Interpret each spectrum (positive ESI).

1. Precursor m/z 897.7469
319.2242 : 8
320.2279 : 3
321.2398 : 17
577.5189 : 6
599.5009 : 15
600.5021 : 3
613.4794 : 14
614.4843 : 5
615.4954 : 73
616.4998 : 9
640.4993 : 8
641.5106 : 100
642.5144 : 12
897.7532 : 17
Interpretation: Best ion formula, uncertain: C55H102NaO7+. RT 6.7 min.
Fragment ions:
  897.7532 C55H102NaO7+ precursor
  641.5106 C39H70NaO5+
  613.4794 C37H66NaO5+
  577.5189 C37H69O4+
  321.2398 C18H34NaO3+
  319.2242 C18H32NaO3+

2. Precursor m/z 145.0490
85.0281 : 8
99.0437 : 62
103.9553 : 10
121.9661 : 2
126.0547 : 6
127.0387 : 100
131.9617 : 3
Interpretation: Ion formula C6H9O4+; adduct and structure open. (p = 1.00). RT 9.9 min.
Fragment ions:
  127.0387 C6H7O3+ loss of H2O
  99.0437 C5H7O2+ loss of CH2O2
  85.0281 C4H5O2+ loss of C2H4O2

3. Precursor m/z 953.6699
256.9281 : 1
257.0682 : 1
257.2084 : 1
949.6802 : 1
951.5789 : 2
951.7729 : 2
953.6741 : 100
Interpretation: No annotation. RT 7.7 min.

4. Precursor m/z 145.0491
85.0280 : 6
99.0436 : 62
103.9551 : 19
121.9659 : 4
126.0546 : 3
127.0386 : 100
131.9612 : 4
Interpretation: Ion formula C6H9O4+; adduct and structure open. (p = 1.00). RT 9.3 min.
Fragment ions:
  127.0386 C6H7O3+ loss of H2O
  99.0436 C5H7O2+ loss of CH2O2
  85.0280 C4H5O2+ loss of C2H4O2

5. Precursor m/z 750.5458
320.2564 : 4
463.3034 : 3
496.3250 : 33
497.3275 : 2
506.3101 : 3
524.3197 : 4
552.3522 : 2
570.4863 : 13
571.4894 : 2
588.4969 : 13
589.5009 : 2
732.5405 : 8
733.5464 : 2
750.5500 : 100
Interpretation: Lipid HexCer 35:2;O3 (C41H77NO9, [M+Na]+); chains and positions are not fixed. (p = 0.93). RT 8.5 min.
Fragment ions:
  750.5500 C41H77NNaO9+ precursor
  570.4863 C35H65NNaO3+
  524.3197 C26H47NNaO8+
  463.3034 C25H44NaO6+
  320.2564 C18H35NNaO2+

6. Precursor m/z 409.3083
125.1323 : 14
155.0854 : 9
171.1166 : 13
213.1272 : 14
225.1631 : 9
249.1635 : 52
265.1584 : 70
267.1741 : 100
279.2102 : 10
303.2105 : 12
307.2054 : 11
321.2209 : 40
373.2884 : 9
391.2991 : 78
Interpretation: Ion formula C28H41O2+; adduct and structure open. (p = 0.91). RT 6.9 min.
Fragment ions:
  391.2991 C28H39O+ loss of H2O
  373.2884 C28H37+ loss of 2 H2O
  321.2209 C23H29O+ loss of C5H12O
  307.2054 C22H27O+
  279.2102 C21H27+
  267.1741 C19H23O+
  265.1584 C19H21O+
  249.1635 C19H21+
  225.1631 C17H21+
  213.1272 C15H17O+
  171.1166 C13H15+
  155.0854 C12H11+
  125.1323 C9H17+

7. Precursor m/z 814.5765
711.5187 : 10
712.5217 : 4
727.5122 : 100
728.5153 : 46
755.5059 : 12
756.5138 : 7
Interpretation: No annotation. RT 6.6 min.

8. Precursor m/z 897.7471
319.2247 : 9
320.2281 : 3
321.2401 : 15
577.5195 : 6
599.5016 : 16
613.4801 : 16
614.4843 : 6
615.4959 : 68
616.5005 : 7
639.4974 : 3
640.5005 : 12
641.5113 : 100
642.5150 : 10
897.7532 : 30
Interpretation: Best ion formula, uncertain: C55H102NaO7+. RT 7.0 min.
Fragment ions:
  897.7532 C55H102NaO7+ precursor
  641.5113 C39H70NaO5+
  640.5005 C39H69NaO5+•
  613.4801 C37H66NaO5+
  577.5195 C37H69O4+
  321.2401 C18H34NaO3+
  319.2247 C18H32NaO3+

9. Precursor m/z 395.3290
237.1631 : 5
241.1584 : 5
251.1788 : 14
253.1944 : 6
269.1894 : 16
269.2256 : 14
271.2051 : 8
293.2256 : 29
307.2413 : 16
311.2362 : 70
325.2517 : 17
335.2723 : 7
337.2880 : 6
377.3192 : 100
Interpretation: Ion formula C28H43O+; adduct and structure open. Likely class: Steroids and steroid derivatives. (p = 1.00). RT 6.5 min.
Fragment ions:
  377.3192 C28H41+ loss of H2O
  337.2880 C25H37+ loss of C3H6O
  335.2723 C25H35+ loss of C3H8O
  325.2517 C23H33O+ loss of C5H10
  311.2362 C22H31O+ loss of C6H12
  307.2413 C23H31+ loss of C5H12O
  293.2256 C22H29+
  271.2051 C19H27O+
  269.2256 C20H29+
  269.1894 C19H25O+
  253.1944 C19H25+
  251.1788 C19H23+
  241.1584 C17H21O+
  237.1631 C18H21+

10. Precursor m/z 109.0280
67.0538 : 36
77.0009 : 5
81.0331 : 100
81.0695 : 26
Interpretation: Ion formula C6H5O2+; adduct and structure open. (p = 1.00). RT 9.2 min.
Fragment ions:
  81.0331 C5H5O+ loss of CO
Chance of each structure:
  5-Hydroxymethyl-2-furancarboxaldehyde, O=Cc1ccc(CO)o1 as [M+H-H2O]+: 41%
  1,4-benzoquinone, O=C1C=CC(=O)C=C1 as [M+H]+: 4%
  none of these: 55%

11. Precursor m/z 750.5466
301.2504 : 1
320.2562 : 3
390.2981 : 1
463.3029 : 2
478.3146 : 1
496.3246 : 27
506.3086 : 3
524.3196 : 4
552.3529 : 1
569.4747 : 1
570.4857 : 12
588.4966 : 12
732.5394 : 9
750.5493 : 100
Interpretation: Lipid HexCer 35:2;O3 (C41H77NO9, [M+Na]+); chains and positions are not fixed. (p = 0.94). RT 8.5 min.
Fragment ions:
  750.5493 C41H77NNaO9+ precursor
  732.5394 C41H75NNaO8+ loss of H2O
  570.4857 C35H65NNaO3+
  524.3196 C26H47NNaO8+
  506.3086 C26H45NNaO7+
  463.3029 C25H44NaO6+
  320.2562 C18H35NNaO2+

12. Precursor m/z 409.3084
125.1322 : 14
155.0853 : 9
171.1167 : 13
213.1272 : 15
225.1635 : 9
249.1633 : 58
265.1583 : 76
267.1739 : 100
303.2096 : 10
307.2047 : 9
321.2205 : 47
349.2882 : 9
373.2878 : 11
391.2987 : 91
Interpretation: Ion formula C28H41O2+; adduct and structure open. (p = 0.91). RT 6.9 min.
Fragment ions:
  391.2987 C28H39O+ loss of H2O
  373.2878 C28H37+ loss of 2 H2O
  349.2882 C26H37+ loss of C2H4O2
  321.2205 C23H29O+ loss of C5H12O
  307.2047 C22H27O+
  267.1739 C19H23O+
  265.1583 C19H21O+
  249.1633 C19H21+
  225.1635 C17H21+
  213.1272 C15H17O+
  171.1167 C13H15+
  155.0853 C12H11+
  125.1322 C9H17+

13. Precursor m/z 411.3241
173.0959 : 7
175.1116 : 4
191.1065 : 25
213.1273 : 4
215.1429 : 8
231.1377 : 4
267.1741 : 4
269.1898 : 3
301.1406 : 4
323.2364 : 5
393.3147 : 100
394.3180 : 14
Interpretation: Ion formula C28H43O2+; adduct and structure open. (p = 1.00). RT 6.9 min.
Fragment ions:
  393.3147 C28H41O+ loss of H2O
  323.2364 C23H31O+ loss of C5H12O
  267.1741 C19H23O+
  231.1377 C15H19O2+
  215.1429 C15H19O+
  213.1273 C15H17O+
  191.1065 C12H15O2+
  175.1116 C12H15O+
  173.0959 C12H13O+

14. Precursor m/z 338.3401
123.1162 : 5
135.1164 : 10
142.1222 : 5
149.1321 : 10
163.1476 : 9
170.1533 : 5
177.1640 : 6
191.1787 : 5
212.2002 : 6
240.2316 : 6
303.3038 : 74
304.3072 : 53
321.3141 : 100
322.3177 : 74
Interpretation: Ion formula C22H44NO+; adduct and structure open. (p = 1.00). RT 7.4 min.
Fragment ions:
  321.3141 C22H41O+ loss of NH3
  303.3038 C22H39+ loss of H2O + NH3
  240.2316 C15H30NO+ loss of C7H14
  212.2002 C13H26NO+
  177.1640 C13H21+
  170.1533 C10H20NO+
  163.1476 C12H19+
  149.1321 C11H17+
  142.1222 C8H16NO+
  135.1164 C10H15+
  123.1162 C9H15+

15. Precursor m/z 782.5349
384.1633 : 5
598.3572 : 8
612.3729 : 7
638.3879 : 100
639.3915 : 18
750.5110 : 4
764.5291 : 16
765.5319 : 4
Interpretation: Unknown. RT 7.4 min.

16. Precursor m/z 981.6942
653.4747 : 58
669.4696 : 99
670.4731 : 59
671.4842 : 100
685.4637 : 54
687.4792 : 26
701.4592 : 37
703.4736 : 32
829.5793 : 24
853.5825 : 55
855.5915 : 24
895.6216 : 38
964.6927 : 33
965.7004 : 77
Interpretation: No confident match or formula. RT 8.0 min.

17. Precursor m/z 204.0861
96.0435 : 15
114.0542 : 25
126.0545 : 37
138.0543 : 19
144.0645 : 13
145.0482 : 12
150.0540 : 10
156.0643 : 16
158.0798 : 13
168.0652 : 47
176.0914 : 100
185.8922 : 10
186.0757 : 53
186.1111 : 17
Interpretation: Ion formula C8H14NO5+; adduct and structure open. (p = 1.00). RT 9.2 min.
Fragment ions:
  186.0757 C8H12NO4+ loss of H2O
  176.0914 C7H14NO4+ loss of CO
  168.0652 C8H10NO3+ loss of 2 H2O
  156.0643 C7H10NO3+ loss of CH4O2
  150.0540 C8H8NO2+ loss of 3 H2O
  144.0645 C6H10NO3+ loss of C2H4O2
  138.0543 C7H8NO2+ loss of CH6O3
  126.0545 C6H8NO2+ loss of C2H6O3
  114.0542 C5H8NO2+ loss of C3H6O3
  96.0435 C5H6NO+
Chance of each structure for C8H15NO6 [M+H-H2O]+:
  CN(C=O)C1C(O)OC(CO)C(O)C1O: 11%
  none of these: 89%

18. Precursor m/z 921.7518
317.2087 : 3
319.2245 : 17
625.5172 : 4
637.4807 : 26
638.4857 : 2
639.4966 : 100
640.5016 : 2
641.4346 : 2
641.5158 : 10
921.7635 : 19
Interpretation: Unknown. RT 7.4 min.

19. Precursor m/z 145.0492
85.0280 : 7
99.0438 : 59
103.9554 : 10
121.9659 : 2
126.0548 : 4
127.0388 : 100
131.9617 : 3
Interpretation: Ion formula C6H9O4+; adduct and structure open. (p = 1.00). RT 9.9 min.
Fragment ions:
  127.0388 C6H7O3+ loss of H2O
  99.0438 C5H7O2+ loss of CH2O2
  85.0280 C4H5O2+ loss of C2H4O2

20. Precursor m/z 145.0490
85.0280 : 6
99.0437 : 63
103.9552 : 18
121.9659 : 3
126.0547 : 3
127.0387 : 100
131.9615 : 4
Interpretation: Ion formula C6H9O4+; adduct and structure open. (p = 1.00). RT 9.3 min.
Fragment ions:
  127.0387 C6H7O3+ loss of H2O
  99.0437 C5H7O2+ loss of CH2O2
  85.0280 C4H5O2+ loss of C2H4O2

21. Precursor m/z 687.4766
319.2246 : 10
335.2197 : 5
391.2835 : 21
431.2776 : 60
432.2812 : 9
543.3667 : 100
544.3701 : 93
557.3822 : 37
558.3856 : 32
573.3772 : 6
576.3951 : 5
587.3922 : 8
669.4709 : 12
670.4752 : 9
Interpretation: No confident match or formula. RT 7.3 min.

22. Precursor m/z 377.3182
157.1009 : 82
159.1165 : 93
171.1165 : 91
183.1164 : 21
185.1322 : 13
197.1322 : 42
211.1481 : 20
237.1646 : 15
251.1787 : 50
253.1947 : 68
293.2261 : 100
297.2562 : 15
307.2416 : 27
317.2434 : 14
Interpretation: Ion formula C28H41+; adduct and structure open. Likely class: Steroids and steroid derivatives. (p = 0.98). RT 6.6 min.
Fragment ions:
  307.2416 C23H31+ loss of C5H10
  297.2562 C22H33+ loss of C6H8
  293.2261 C22H29+ loss of C6H12
  253.1947 C19H25+
  251.1787 C19H23+
  211.1481 C16H19+
  197.1322 C15H17+
  185.1322 C14H17+
  183.1164 C14H15+
  171.1165 C13H15+
  159.1165 C12H15+
  157.1009 C12H13+

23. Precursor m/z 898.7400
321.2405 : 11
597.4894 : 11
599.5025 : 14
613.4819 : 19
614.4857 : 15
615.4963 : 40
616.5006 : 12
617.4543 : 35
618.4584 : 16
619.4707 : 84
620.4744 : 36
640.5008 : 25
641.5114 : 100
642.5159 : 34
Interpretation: Unassigned. RT 8.5 min.

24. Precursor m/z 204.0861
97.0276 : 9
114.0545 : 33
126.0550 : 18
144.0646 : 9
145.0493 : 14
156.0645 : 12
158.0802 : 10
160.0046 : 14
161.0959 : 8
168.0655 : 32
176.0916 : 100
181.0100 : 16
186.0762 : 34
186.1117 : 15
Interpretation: Ion formula C8H14NO5+; adduct and structure open. (p = 1.00). RT 9.8 min.
Fragment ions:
  186.0762 C8H12NO4+ loss of H2O
  176.0916 C7H14NO4+ loss of CO
  168.0655 C8H10NO3+ loss of 2 H2O
  158.0802 C7H12NO3+ loss of CH2O2
  156.0645 C7H10NO3+ loss of CH4O2
  145.0493 C6H9O4+ loss of C2H5NO
  144.0646 C6H10NO3+ loss of C2H4O2
  126.0550 C6H8NO2+ loss of C2H6O3
  114.0545 C5H8NO2+ loss of C3H6O3
  97.0276 C5H5O2+
Chance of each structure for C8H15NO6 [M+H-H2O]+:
  CN(C=O)C1C(O)OC(CO)C(O)C1O: 11%
  none of these: 89%

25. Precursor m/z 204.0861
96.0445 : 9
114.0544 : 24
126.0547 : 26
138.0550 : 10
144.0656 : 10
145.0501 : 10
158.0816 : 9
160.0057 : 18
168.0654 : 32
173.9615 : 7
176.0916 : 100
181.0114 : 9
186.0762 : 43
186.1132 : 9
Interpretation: Ion formula C8H14NO5+; adduct and structure open. (p = 1.00). RT 9.8 min.
Fragment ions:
  186.0762 C8H12NO4+ loss of H2O
  176.0916 C7H14NO4+ loss of CO
  168.0654 C8H10NO3+ loss of 2 H2O
  158.0816 C7H12NO3+ loss of CH2O2
  145.0501 C6H9O4+ loss of C2H5NO
  144.0656 C6H10NO3+ loss of C2H4O2
  138.0550 C7H8NO2+ loss of CH6O3
  126.0547 C6H8NO2+ loss of C2H6O3
  114.0544 C5H8NO2+ loss of C3H6O3
  96.0445 C5H6NO+
Chance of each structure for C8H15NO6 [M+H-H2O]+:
  CN(C=O)C1C(O)OC(CO)C(O)C1O: 11%
  none of these: 89%

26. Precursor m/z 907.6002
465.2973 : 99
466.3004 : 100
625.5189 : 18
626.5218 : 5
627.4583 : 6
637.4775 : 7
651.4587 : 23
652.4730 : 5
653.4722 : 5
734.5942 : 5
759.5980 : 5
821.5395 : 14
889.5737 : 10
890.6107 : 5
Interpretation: No confident match or formula. RT 6.5 min.

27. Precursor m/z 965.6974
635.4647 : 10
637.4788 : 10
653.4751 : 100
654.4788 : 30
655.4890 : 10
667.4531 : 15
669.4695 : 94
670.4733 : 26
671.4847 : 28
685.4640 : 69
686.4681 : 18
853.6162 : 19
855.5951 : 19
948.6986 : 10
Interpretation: No confident match or formula. RT 8.7 min.

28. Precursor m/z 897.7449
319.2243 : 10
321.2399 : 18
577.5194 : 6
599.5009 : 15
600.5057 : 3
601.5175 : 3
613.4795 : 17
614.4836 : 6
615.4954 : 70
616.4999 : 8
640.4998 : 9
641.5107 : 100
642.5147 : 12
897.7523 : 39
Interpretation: Best ion formula, uncertain: C55H102NaO7+. RT 6.8 min.
Fragment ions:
  897.7523 C55H102NaO7+ precursor
  641.5107 C39H70NaO5+
  613.4795 C37H66NaO5+
  577.5194 C37H69O4+
  321.2399 C18H34NaO3+
  319.2243 C18H32NaO3+

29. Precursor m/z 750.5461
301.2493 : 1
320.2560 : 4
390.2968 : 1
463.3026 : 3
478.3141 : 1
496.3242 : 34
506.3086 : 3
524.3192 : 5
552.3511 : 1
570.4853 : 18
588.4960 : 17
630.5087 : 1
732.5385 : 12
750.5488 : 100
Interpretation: Lipid HexCer 35:2;O3 (C41H77NO9, [M+Na]+); chains and positions are not fixed. (p = 0.94). RT 8.5 min.
Fragment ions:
  750.5488 C41H77NNaO9+ precursor
  732.5385 C41H75NNaO8+ loss of H2O
  588.4960 C35H67NNaO4+
  570.4853 C35H65NNaO3+
  524.3192 C26H47NNaO8+
  506.3086 C26H45NNaO7+
  496.3242 C25H47NNaO7+
  463.3026 C25H44NaO6+
  320.2560 C18H35NNaO2+

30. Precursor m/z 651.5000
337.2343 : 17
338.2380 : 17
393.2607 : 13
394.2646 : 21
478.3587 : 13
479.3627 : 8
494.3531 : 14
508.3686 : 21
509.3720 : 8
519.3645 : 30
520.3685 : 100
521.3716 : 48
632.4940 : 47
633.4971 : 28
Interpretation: Not annotated. RT 8.8 min.

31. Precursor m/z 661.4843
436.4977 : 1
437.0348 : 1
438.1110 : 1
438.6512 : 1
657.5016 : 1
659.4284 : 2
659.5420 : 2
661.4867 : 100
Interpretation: No annotation. RT 7.2 min.

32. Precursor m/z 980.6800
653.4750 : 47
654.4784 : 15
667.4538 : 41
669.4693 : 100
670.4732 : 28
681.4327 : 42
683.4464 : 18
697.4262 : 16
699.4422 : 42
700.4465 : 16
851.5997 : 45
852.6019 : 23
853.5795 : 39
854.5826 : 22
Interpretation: No confident match or formula. RT 8.6 min.

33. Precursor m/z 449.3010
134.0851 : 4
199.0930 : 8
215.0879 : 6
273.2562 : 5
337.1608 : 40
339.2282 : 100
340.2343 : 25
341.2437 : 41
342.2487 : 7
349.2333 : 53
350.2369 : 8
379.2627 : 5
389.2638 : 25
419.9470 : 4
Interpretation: Not annotated. RT 6.8 min.

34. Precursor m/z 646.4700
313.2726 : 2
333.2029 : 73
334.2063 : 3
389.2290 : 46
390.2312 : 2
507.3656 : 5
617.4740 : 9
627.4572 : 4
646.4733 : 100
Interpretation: No confident match or formula. RT 7.9 min.

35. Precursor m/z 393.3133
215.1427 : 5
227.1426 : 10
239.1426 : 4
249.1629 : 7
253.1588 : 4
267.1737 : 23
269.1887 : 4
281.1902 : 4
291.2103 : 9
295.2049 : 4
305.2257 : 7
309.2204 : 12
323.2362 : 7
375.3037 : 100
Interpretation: Best ion formula, uncertain: C28H41O+. (p = 0.63). RT 6.7 min.
Fragment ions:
  375.3037 C28H39+ loss of H2O
  323.2362 C23H31O+ loss of C5H10
  309.2204 C22H29O+ loss of C6H12
  305.2257 C23H29+ loss of C5H12O
  295.2049 C21H27O+ loss of C7H14
  291.2103 C22H27+
  267.1737 C19H23O+
  249.1629 C19H21+
  239.1426 C17H19O+
  227.1426 C16H19O+
  215.1427 C15H19O+

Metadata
Sample origin: Aspergillus sp. 3G and Phellinus noxius
Instrument: LTQ Orbitrap Elite
Preparation in this study: Coculture extract analysed by LC-MS/MS on an LTQ Orbitrap Elite in positive mode.
Treatment: co-culture with Phellinus noxius
Strain: 3G
Method: positive mode, LTQ Orbitrap Elite
Dataset: Aspergillus 3G cocultured with Phellinus noxius
